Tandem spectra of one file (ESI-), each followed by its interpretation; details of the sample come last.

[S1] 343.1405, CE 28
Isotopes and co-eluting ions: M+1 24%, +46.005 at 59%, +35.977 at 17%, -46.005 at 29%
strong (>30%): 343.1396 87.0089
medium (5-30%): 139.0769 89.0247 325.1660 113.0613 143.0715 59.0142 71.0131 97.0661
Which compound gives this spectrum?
The ion is C16H23O8-. Retention time: 1.4 min.
Assigned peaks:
m/z 343.1396 precursor
m/z 143.0715 C7H11O3-
m/z 139.0769 C8H11O2-
m/z 113.0613 C6H9O2-
m/z 97.0661 C6H9O-
m/z 89.0247 C3H5O3-
m/z 87.0089 C3H3O3-
m/z 71.0131 C3H3O2-
m/z 59.0142 C2H3O2-

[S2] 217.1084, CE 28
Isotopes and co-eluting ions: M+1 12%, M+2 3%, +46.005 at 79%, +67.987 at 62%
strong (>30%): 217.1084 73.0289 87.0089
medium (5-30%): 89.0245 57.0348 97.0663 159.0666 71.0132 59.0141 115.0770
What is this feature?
The ion is C10H17O5-. Retention time: 1.4 min.
Assigned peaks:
m/z 217.1084 precursor
m/z 159.0666 C7H11O4- (loss of C3H6O)
m/z 115.0770 C6H11O2-
m/z 97.0663 C6H9O-
m/z 89.0245 C3H5O3-
m/z 87.0089 C3H3O3-
m/z 73.0289 C3H5O2-
m/z 71.0132 C3H3O2-
m/z 59.0141 C2H3O2-
m/z 57.0348 C3H5O-

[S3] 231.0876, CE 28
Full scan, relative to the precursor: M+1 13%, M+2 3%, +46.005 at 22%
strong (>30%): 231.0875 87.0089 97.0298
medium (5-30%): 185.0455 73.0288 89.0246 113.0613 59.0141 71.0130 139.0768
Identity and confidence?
The ion is C10H15O6-. Retention time: 1.4 min.
Assigned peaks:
m/z 231.0875 precursor
m/z 185.0455 C8H9O5- (loss of C2H6O)
m/z 139.0768 C8H11O2- (loss of C2H4O4)
m/z 113.0613 C6H9O2-
m/z 97.0298 C5H5O2-
m/z 89.0246 C3H5O3-
m/z 87.0089 C3H3O3-
m/z 73.0288 C3H5O2-
m/z 71.0130 C3H3O2-
m/z 59.0141 C2H3O2-

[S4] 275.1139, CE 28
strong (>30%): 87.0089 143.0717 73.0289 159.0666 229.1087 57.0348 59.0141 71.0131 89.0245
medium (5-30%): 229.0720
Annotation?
The ion is C12H19O7-. Retention time: 1.4 min.
Assigned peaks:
m/z 229.1087 C11H17O5- (loss of CH2O2)
m/z 229.0720 C10H13O6- (loss of C2H6O)
m/z 159.0666 C7H11O4-
m/z 143.0717 C7H11O3-
m/z 89.0245 C3H5O3-
m/z 87.0089 C3H3O3-
m/z 73.0289 C3H5O2-
m/z 71.0131 C3H3O2-
m/z 59.0141 C2H3O2-
m/z 57.0348 C3H5O-

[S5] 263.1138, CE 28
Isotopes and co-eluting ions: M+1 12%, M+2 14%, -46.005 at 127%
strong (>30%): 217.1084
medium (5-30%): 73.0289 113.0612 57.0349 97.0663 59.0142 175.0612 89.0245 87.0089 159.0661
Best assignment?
The ion is C11H19O7-. Retention time: 1.4 min.
Assigned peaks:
m/z 217.1084 C10H17O5- (loss of CH2O2)
m/z 175.0612 C7H11O5- (loss of C4H8O2)
m/z 159.0661 C7H11O4-
m/z 113.0612 C6H9O2-
m/z 97.0663 C6H9O-
m/z 89.0245 C3H5O3-
m/z 87.0089 C3H3O3-
m/z 73.0289 C3H5O2-
m/z 59.0142 C2H3O2-
m/z 57.0349 C3H5O-

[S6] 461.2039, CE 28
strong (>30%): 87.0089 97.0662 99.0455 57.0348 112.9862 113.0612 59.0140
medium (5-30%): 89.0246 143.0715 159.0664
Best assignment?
The ion is C21H33O11-. Retention time: 1.5 min.
Assigned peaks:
m/z 159.0664 C7H11O4-
m/z 143.0715 C7H11O3-
m/z 113.0612 C6H9O2-
m/z 99.0455 C5H7O2-
m/z 97.0662 C6H9O-
m/z 89.0246 C3H5O3-
m/z 87.0089 C3H3O3-
m/z 59.0140 C2H3O2-
m/z 57.0348 C3H5O-

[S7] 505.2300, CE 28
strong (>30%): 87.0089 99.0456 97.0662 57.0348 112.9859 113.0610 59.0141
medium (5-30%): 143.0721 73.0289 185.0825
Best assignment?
The ion is C23H37O12-. Retention time: 1.5 min.
Assigned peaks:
m/z 185.0825 C9H13O4-
m/z 143.0721 C7H11O3-
m/z 113.0610 C6H9O2-
m/z 99.0456 C5H7O2-
m/z 97.0662 C6H9O-
m/z 87.0089 C3H3O3-
m/z 73.0289 C3H5O2-
m/z 59.0141 C2H3O2-
m/z 57.0348 C3H5O-

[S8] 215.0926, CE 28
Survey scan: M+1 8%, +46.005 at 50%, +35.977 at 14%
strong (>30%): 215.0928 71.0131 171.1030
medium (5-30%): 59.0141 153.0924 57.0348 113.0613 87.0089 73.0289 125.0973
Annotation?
The ion is C10H15O5-. Retention time: 1.5 min.
Assigned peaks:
m/z 215.0928 precursor
m/z 171.1030 C9H15O3- (loss of CO2)
m/z 153.0924 C9H13O2- (loss of CH2O3)
m/z 125.0973 C8H13O- (loss of C2H2O4)
m/z 113.0613 C6H9O2-
m/z 87.0089 C3H3O3-
m/z 73.0289 C3H5O2-
m/z 71.0131 C3H3O2-
m/z 59.0141 C2H3O2-
m/z 57.0348 C3H5O-

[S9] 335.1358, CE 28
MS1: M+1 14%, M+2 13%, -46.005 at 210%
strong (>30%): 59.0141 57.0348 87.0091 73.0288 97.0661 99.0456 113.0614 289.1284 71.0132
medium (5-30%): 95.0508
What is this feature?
The ion is C14H23O9-. Another ion of the same compound would help confirm this. Retention time: 1.5 min.
Assigned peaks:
m/z 113.0614 C6H9O2-
m/z 99.0456 C5H7O2-
m/z 97.0661 C6H9O-
m/z 95.0508 C6H7O-
m/z 87.0091 C3H3O3-
m/z 73.0288 C3H5O2-
m/z 71.0132 C3H3O2-
m/z 59.0141 C2H3O2-
m/z 57.0348 C3H5O-

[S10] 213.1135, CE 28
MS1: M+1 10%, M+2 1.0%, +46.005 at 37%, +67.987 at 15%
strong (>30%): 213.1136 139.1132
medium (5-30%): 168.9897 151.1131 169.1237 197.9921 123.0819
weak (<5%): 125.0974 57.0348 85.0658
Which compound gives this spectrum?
The ion is C11H17O4-. Retention time: 1.5 min.
Assigned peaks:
m/z 213.1136 precursor
m/z 169.1237 C10H17O2- (loss of CO2)
m/z 151.1131 C10H15O- (loss of CH2O3)
m/z 139.1132 C9H15O- (loss of C2H2O3)
m/z 125.0974 C8H13O- (loss of C3H4O3)
m/z 123.0819 C8H11O- (loss of C3H6O3)
m/z 85.0658 C5H9O-
m/z 57.0348 C3H5O-

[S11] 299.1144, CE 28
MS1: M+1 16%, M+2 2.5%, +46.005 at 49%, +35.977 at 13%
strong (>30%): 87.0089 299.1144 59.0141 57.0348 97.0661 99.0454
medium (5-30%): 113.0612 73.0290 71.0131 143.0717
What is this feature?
The ion is C14H19O7-. Retention time: 1.5 min.
Assigned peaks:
m/z 299.1144 precursor
m/z 143.0717 C7H11O3-
m/z 113.0612 C6H9O2-
m/z 99.0454 C5H7O2-
m/z 97.0661 C6H9O-
m/z 87.0089 C3H3O3-
m/z 73.0290 C3H5O2-
m/z 71.0131 C3H3O2-
m/z 59.0141 C2H3O2-
m/z 57.0348 C3H5O-

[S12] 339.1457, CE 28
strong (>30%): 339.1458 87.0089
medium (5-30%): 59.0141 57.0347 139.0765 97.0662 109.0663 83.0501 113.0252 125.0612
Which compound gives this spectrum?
The ion is C17H23O7-. Retention time: 1.5 min.
Assigned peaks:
m/z 339.1458 precursor
m/z 139.0765 C8H11O2-
m/z 125.0612 C7H9O2-
m/z 113.0252 C5H5O3-
m/z 109.0663 C7H9O-
m/z 97.0662 C6H9O-
m/z 87.0089 C3H3O3-
m/z 83.0501 C5H7O-
m/z 59.0141 C2H3O2-
m/z 57.0347 C3H5O-

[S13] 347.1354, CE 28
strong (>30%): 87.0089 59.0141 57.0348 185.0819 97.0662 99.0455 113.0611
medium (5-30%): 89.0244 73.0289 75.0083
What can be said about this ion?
The ion is C15H23O9-. Retention time: 1.5 min.
Assigned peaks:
m/z 185.0819 C9H13O4-
m/z 113.0611 C6H9O2-
m/z 99.0455 C5H7O2-
m/z 97.0662 C6H9O-
m/z 89.0244 C3H5O3-
m/z 87.0089 C3H3O3-
m/z 75.0083 C2H3O3-
m/z 73.0289 C3H5O2-
m/z 59.0141 C2H3O2-
m/z 57.0348 C3H5O-

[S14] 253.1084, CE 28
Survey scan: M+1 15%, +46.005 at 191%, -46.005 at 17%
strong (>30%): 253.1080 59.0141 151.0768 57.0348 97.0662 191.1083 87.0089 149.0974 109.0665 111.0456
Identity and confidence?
The ion is C13H17O5-. Retention time: 1.5 min.
Assigned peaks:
m/z 253.1080 precursor
m/z 191.1083 C12H15O2- (loss of CH2O3)
m/z 151.0768 C9H11O2-
m/z 149.0974 C10H13O-
m/z 111.0456 C6H7O2-
m/z 109.0665 C7H9O-
m/z 97.0662 C6H9O-
m/z 87.0089 C3H3O3-
m/z 59.0141 C2H3O2-
m/z 57.0348 C3H5O-

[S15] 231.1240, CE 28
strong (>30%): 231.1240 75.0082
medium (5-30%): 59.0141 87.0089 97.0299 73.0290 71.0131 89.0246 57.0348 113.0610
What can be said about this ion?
The ion is C11H19O5-. Retention time: 1.5 min.
Assigned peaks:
m/z 231.1240 precursor
m/z 113.0610 C6H9O2-
m/z 97.0299 C5H5O2-
m/z 89.0246 C3H5O3-
m/z 87.0089 C3H3O3-
m/z 75.0082 C2H3O3-
m/z 73.0290 C3H5O2-
m/z 71.0131 C3H3O2-
m/z 59.0141 C2H3O2-
m/z 57.0348 C3H5O-

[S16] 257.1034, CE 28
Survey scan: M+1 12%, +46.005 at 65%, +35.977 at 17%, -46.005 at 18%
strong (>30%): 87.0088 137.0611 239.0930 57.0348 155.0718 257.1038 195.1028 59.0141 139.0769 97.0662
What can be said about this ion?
The ion is C12H17O6-. Retention time: 1.5 min.
Assigned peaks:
m/z 257.1038 precursor
m/z 239.0930 C12H15O5- (loss of H2O)
m/z 195.1028 C11H15O3- (loss of CH2O3)
m/z 155.0718 C8H11O3-
m/z 139.0769 C8H11O2-
m/z 137.0611 C8H9O2-
m/z 97.0662 C6H9O-
m/z 87.0088 C3H3O3-
m/z 59.0141 C2H3O2-
m/z 57.0348 C3H5O-

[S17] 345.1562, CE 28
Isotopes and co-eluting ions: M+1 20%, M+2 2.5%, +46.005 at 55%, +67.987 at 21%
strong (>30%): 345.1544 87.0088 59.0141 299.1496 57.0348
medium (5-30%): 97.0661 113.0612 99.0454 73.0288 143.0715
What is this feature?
The ion is C16H25O8-. Retention time: 1.5 min.
Assigned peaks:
m/z 345.1544 precursor
m/z 299.1496 C15H23O6- (loss of CH2O2)
m/z 143.0715 C7H11O3-
m/z 113.0612 C6H9O2-
m/z 99.0454 C5H7O2-
m/z 97.0661 C6H9O-
m/z 87.0088 C3H3O3-
m/z 73.0288 C3H5O2-
m/z 59.0141 C2H3O2-
m/z 57.0348 C3H5O-

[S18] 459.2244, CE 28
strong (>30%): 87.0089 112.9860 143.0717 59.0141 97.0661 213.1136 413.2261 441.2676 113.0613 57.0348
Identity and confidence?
The ion is C22H35O10-. Retention time: 1.5 min.
Assigned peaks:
m/z 213.1136 C11H17O4-
m/z 143.0717 C7H11O3-
m/z 113.0613 C6H9O2-
m/z 97.0661 C6H9O-
m/z 87.0089 C3H3O3-
m/z 59.0141 C2H3O2-
m/z 57.0348 C3H5O-

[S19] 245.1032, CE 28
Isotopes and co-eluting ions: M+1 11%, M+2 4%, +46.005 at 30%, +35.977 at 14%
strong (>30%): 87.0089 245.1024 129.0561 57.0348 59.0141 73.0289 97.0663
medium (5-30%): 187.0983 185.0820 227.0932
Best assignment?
The ion is C11H17O6-. Retention time: 1.5 min.
Assigned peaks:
m/z 245.1024 precursor
m/z 227.0932 C11H15O5- (loss of H2O)
m/z 187.0983 C9H15O4- (loss of C2H2O2)
m/z 185.0820 C9H13O4- (loss of C2H4O2)
m/z 129.0561 C6H9O3-
m/z 97.0663 C6H9O-
m/z 87.0089 C3H3O3-
m/z 73.0289 C3H5O2-
m/z 59.0141 C2H3O2-
m/z 57.0348 C3H5O-

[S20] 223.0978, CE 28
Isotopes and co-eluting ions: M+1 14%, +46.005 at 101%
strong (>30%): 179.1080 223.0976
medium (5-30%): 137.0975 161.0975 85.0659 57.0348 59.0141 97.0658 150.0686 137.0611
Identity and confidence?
C12H15O4-; most likely C12H16O4 as [M-H]-. No structure assigned. Retention time: 1.5 min.
Assigned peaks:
m/z 223.0976 precursor
m/z 179.1080 C11H15O2- (loss of CO2)
m/z 161.0975 C11H13O- (loss of CH2O3)
m/z 150.0686 C9H10O2-•
m/z 137.0975 C9H13O- (loss of C3H2O3)
m/z 137.0611 C8H9O2- (loss of C4H6O2)
m/z 97.0658 C6H9O-
m/z 85.0659 C5H9O-
m/z 59.0141 C2H3O2-
m/z 57.0348 C3H5O-

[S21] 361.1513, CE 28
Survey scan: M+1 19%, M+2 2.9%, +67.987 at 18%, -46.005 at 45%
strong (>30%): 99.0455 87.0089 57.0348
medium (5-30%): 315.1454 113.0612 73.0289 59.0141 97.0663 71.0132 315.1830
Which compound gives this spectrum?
Best ion formula, uncertain: C16H25O9-. Retention time: 1.5 min.
Assigned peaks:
m/z 315.1454 C15H23O7- (loss of CH2O2)
m/z 113.0612 C6H9O2-
m/z 99.0455 C5H7O2-
m/z 97.0663 C6H9O-
m/z 87.0089 C3H3O3-
m/z 73.0289 C3H5O2-
m/z 71.0132 C3H3O2-
m/z 59.0141 C2H3O2-
m/z 57.0348 C3H5O-

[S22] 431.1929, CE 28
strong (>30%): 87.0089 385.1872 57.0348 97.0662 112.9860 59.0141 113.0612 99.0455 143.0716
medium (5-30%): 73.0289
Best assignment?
The ion is C20H31O10-. Retention time: 1.6 min.
Assigned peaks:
m/z 385.1872 C19H29O8- (loss of CH2O2)
m/z 143.0716 C7H11O3-
m/z 113.0612 C6H9O2-
m/z 99.0455 C5H7O2-
m/z 97.0662 C6H9O-
m/z 87.0089 C3H3O3-
m/z 73.0289 C3H5O2-
m/z 59.0141 C2H3O2-
m/z 57.0348 C3H5O-

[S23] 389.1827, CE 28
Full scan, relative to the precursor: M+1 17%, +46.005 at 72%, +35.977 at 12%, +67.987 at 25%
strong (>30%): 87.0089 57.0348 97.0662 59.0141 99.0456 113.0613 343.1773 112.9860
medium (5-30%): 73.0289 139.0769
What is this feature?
The ion is C18H29O9-. Retention time: 1.6 min.
Assigned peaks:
m/z 343.1773 C17H27O7- (loss of CH2O2)
m/z 139.0769 C8H11O2-
m/z 113.0613 C6H9O2-
m/z 99.0456 C5H7O2-
m/z 97.0662 C6H9O-
m/z 87.0089 C3H3O3-
m/z 73.0289 C3H5O2-
m/z 59.0141 C2H3O2-
m/z 57.0348 C3H5O-

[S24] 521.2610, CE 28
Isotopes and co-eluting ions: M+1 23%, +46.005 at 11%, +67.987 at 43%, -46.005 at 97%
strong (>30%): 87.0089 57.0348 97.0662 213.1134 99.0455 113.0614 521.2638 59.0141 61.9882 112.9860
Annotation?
Best ion formula, uncertain: C24H41O12-. Another ion of the same compound would help confirm this. Retention time: 1.6 min.
Assigned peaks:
m/z 521.2638 precursor
m/z 213.1134 C11H17O4-
m/z 113.0614 C6H9O2-
m/z 99.0455 C5H7O2-
m/z 97.0662 C6H9O-
m/z 87.0089 C3H3O3-
m/z 59.0141 C2H3O2-
m/z 57.0348 C3H5O-

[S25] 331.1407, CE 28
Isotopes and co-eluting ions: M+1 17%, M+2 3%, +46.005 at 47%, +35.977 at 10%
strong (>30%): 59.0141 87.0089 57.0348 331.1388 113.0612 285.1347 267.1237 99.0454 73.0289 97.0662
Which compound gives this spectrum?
The ion is C15H23O8-. Retention time: 1.6 min.
Assigned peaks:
m/z 331.1388 precursor
m/z 285.1347 C14H21O6- (loss of CH2O2)
m/z 267.1237 C14H19O5- (loss of CH2O2 + H2O)
m/z 113.0612 C6H9O2-
m/z 99.0454 C5H7O2-
m/z 97.0662 C6H9O-
m/z 87.0089 C3H3O3-
m/z 73.0289 C3H5O2-
m/z 59.0141 C2H3O2-
m/z 57.0348 C3H5O-

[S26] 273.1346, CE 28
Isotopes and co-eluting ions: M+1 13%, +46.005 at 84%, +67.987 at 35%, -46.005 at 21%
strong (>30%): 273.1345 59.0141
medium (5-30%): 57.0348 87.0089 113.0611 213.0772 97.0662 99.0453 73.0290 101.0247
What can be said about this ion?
The ion is C13H21O6-. Retention time: 1.6 min.
Assigned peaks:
m/z 273.1345 precursor
m/z 213.0772 C10H13O5- (loss of C3H8O)
m/z 113.0611 C6H9O2-
m/z 101.0247 C4H5O3-
m/z 99.0453 C5H7O2-
m/z 97.0662 C6H9O-
m/z 87.0089 C3H3O3-
m/z 73.0290 C3H5O2-
m/z 59.0141 C2H3O2-
m/z 57.0348 C3H5O-

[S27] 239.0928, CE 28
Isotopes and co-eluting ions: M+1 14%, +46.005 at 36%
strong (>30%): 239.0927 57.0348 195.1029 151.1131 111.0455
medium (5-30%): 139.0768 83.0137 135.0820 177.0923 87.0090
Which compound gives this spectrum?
The ion is C12H15O5-. Retention time: 1.6 min.
Assigned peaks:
m/z 239.0927 precursor
m/z 195.1029 C11H15O3- (loss of CO2)
m/z 177.0923 C11H13O2- (loss of CH2O3)
m/z 151.1131 C10H15O- (loss of C2O4)
m/z 139.0768 C8H11O2-
m/z 135.0820 C9H11O-
m/z 111.0455 C6H7O2-
m/z 87.0090 C3H3O3-
m/z 83.0137 C4H3O2-
m/z 57.0348 C3H5O-

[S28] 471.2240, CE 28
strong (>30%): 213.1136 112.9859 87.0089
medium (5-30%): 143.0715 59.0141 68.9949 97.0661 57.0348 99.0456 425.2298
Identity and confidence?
The ion is C23H35O10-. Another ion of the same compound would help confirm this. Retention time: 1.6 min.
Assigned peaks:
m/z 213.1136 C11H17O4-
m/z 143.0715 C7H11O3-
m/z 99.0456 C5H7O2-
m/z 97.0661 C6H9O-
m/z 87.0089 C3H3O3-
m/z 59.0141 C2H3O2-
m/z 57.0348 C3H5O-

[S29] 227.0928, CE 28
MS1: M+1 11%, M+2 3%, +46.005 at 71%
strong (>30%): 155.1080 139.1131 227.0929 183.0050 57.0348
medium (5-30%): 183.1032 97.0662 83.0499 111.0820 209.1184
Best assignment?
The ion is C11H15O5-. Retention time: 1.6 min.
Assigned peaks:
m/z 227.0929 precursor
m/z 183.1032 C10H15O3- (loss of CO2)
m/z 155.1080 C9H15O2- (loss of C2O3)
m/z 139.1131 C9H15O- (loss of C2O4)
m/z 111.0820 C7H11O-
m/z 97.0662 C6H9O-
m/z 83.0499 C5H7O-
m/z 57.0348 C3H5O-

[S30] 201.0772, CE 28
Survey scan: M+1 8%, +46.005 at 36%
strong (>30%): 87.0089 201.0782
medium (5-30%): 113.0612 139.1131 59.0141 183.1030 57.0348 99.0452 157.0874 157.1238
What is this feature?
Best ion formula, uncertain: C9H13O5-. Retention time: 1.6 min.
Assigned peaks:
m/z 201.0782 precursor
m/z 157.0874 C8H13O3- (loss of CO2)
m/z 113.0612 C6H9O2- (loss of C3H4O3)
m/z 99.0452 C5H7O2-
m/z 87.0089 C3H3O3-
m/z 59.0141 C2H3O2-
m/z 57.0348 C3H5O-

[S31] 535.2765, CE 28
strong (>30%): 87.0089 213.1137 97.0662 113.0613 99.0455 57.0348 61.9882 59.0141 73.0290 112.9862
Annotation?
The ion is C25H43O12-. Retention time: 1.6 min.
Assigned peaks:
m/z 213.1137 C11H17O4-
m/z 113.0613 C6H9O2-
m/z 99.0455 C5H7O2-
m/z 97.0662 C6H9O-
m/z 87.0089 C3H3O3-
m/z 73.0290 C3H5O2-
m/z 59.0141 C2H3O2-
m/z 57.0348 C3H5O-

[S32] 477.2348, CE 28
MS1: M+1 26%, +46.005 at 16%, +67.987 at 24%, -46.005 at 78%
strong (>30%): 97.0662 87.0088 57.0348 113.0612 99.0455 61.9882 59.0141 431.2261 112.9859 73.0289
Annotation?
The ion is C22H37O11-. Retention time: 1.6 min.
Assigned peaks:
m/z 113.0612 C6H9O2-
m/z 99.0455 C5H7O2-
m/z 97.0662 C6H9O-
m/z 87.0088 C3H3O3-
m/z 73.0289 C3H5O2-
m/z 59.0141 C2H3O2-
m/z 57.0348 C3H5O-

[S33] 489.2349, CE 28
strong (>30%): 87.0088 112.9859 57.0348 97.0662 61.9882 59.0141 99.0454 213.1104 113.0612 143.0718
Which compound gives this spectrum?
The ion is C23H37O11-. Retention time: 1.6 min.
Assigned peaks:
m/z 143.0718 C7H11O3-
m/z 113.0612 C6H9O2-
m/z 99.0454 C5H7O2-
m/z 97.0662 C6H9O-
m/z 87.0088 C3H3O3-
m/z 59.0141 C2H3O2-
m/z 57.0348 C3H5O-

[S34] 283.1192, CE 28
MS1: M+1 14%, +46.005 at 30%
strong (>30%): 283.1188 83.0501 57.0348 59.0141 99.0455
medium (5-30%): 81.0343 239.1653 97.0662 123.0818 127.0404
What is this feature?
C14H19O6-; most likely C14H20O6 as [M-H]-. No structure assigned. Retention time: 1.6 min.
Assigned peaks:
m/z 283.1188 precursor
m/z 127.0404 C6H7O3-
m/z 123.0818 C8H11O-
m/z 99.0455 C5H7O2-
m/z 97.0662 C6H9O-
m/z 83.0501 C5H7O-
m/z 81.0343 C5H5O-
m/z 59.0141 C2H3O2-
m/z 57.0348 C3H5O-

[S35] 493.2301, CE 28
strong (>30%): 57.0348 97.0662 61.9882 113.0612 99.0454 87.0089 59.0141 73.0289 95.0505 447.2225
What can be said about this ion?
The ion is C22H37O12-. Retention time: 1.6 min.
Assigned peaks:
m/z 447.2225 C21H35O10- (loss of CH2O2)
m/z 113.0612 C6H9O2-
m/z 99.0454 C5H7O2-
m/z 97.0662 C6H9O-
m/z 95.0505 C6H7O-
m/z 87.0089 C3H3O3-
m/z 73.0289 C3H5O2-
m/z 59.0141 C2H3O2-
m/z 57.0348 C3H5O-

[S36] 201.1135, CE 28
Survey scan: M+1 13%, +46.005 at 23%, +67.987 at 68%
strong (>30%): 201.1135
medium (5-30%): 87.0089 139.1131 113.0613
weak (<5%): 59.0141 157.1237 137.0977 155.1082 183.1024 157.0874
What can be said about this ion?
The ion is C10H17O4-. Retention time: 1.6 min.
Assigned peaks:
m/z 201.1135 precursor
m/z 183.1024 C10H15O3- (loss of H2O)
m/z 157.1237 C9H17O2- (loss of CO2)
m/z 157.0874 C8H13O3- (loss of C2H4O)
m/z 155.1082 C9H15O2- (loss of CH2O2)
m/z 139.1131 C9H15O- (loss of CH2O3)
m/z 137.0977 C9H13O- (loss of CH2O2 + H2O)
m/z 113.0613 C6H9O2- (loss of C4H8O2)
m/z 87.0089 C3H3O3-
m/z 59.0141 C2H3O2-

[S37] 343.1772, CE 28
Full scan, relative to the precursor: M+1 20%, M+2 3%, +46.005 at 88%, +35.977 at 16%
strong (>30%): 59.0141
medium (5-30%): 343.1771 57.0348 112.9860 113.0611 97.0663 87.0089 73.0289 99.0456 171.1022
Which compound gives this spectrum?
The ion is C17H27O7-. Another ion of the same compound would help confirm this. Retention time: 1.7 min.
Assigned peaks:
m/z 343.1771 precursor
m/z 171.1022 C9H15O3-
m/z 113.0611 C6H9O2-
m/z 99.0456 C5H7O2-
m/z 97.0663 C6H9O-
m/z 87.0089 C3H3O3-
m/z 73.0289 C3H5O2-
m/z 59.0141 C2H3O2-
m/z 57.0348 C3H5O-

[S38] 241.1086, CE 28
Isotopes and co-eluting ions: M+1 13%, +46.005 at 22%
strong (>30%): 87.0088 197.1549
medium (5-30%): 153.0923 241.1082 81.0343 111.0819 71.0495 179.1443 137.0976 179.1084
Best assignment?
The ion is C12H17O5-. Retention time: 1.7 min.
Assigned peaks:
m/z 241.1082 precursor
m/z 179.1084 C11H15O2- (loss of CH2O3)
m/z 153.0923 C9H13O2- (loss of C3H4O3)
m/z 137.0976 C9H13O-
m/z 111.0819 C7H11O-
m/z 87.0088 C3H3O3-
m/z 81.0343 C5H5O-
m/z 71.0495 C4H7O-

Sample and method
Source: Mus musculus
Acquired on: Thermo Q Exactive HF hybrid Orbitrap
Preparation in this study: Liver homogenised in PBS, SPLASH internal standards, Bligh-Dyer extraction, resuspended in methanol:chloroform 9:1; Vanquish UHPLC with Q Exactive HF, data-dependent acquisition, positive and negative ESI.
Medium: standard chow diet
Material: liver
Study: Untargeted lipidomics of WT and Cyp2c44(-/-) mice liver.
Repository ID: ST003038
